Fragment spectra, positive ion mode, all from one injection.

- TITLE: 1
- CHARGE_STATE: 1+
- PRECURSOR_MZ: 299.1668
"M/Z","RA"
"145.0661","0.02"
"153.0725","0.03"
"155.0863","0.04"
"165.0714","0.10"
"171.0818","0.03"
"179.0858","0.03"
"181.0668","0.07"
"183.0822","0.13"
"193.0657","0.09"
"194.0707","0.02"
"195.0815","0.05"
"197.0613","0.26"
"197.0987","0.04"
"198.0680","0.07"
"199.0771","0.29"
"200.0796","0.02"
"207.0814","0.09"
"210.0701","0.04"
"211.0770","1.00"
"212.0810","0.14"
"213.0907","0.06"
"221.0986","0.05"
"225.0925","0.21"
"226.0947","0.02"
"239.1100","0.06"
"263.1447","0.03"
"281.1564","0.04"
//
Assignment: Fragments: 225.0925 C15H13O2+, 211.0770 C14H11O2+, 199.0771 C13H11O2+, 197.0613 C13H9O2+. Composition C19H23O3+; not identified further. Confidence 1.00. Retention time: 257 s.

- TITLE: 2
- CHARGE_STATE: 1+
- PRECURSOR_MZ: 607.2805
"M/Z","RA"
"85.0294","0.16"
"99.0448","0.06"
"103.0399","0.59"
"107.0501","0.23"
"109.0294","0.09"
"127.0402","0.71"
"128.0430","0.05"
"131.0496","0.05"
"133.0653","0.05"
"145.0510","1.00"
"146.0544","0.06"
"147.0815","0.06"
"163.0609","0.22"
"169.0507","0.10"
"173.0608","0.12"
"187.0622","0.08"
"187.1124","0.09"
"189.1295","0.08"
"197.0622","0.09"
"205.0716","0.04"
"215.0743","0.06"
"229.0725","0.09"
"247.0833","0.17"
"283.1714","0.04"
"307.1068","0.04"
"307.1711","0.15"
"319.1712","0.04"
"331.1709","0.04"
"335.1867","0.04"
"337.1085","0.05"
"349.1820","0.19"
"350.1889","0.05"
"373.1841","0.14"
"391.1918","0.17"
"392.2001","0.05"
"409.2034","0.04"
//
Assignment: C31H43O12+; most likely C31H42O12 as [M+H]+. No structure assigned. Confidence 0.91. Retention time: 261 s.
Structure candidates for C31H42O12 [M+H]+, most likely first: CC(O)(CC(=O)O)CC(=O)OCC1OC(OC(CCCCc2ccc(O)cc2)CCc2ccc(O)cc2)C(O)C(O)C1O (in silico), p=13%; none of these, p=87%

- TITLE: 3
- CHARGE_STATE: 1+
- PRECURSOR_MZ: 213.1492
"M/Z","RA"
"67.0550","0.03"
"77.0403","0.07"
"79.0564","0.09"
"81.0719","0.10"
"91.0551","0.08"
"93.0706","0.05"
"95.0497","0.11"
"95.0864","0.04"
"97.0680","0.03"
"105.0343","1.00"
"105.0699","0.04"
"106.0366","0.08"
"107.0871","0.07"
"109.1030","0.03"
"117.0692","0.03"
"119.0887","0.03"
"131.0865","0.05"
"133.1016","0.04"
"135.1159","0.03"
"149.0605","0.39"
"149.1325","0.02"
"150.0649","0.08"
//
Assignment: Fragments: 105.0343 C7H5O+, 95.0497 C6H7O+, 81.0719 C6H9+. Composition C12H21O3+; not identified further. Confidence 0.99. Retention time: 283 s.

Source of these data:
Organism: Homo sapiens
Acquired on: maXis
Preparation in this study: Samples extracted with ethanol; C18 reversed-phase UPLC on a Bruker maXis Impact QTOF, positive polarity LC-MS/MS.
Material: oral cavity swab
Clinical group: healthy late preterm infant
Method: C18 RP-UPLC maXis Impact positive mode
Accession: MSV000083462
